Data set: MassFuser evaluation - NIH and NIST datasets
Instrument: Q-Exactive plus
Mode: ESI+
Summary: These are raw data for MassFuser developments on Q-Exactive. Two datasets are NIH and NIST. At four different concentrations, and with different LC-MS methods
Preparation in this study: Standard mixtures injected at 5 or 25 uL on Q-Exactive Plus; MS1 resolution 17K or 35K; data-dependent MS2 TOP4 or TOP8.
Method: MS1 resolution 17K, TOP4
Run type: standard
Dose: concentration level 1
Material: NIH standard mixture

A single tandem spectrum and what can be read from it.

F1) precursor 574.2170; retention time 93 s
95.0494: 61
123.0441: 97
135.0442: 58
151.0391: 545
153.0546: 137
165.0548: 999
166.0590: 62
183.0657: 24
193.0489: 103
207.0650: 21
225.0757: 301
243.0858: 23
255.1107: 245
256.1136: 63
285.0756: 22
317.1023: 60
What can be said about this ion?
Ion formula C25H36NO14+; adduct and structure open. Likely class: Prenol lipids. Confidence 1.00.
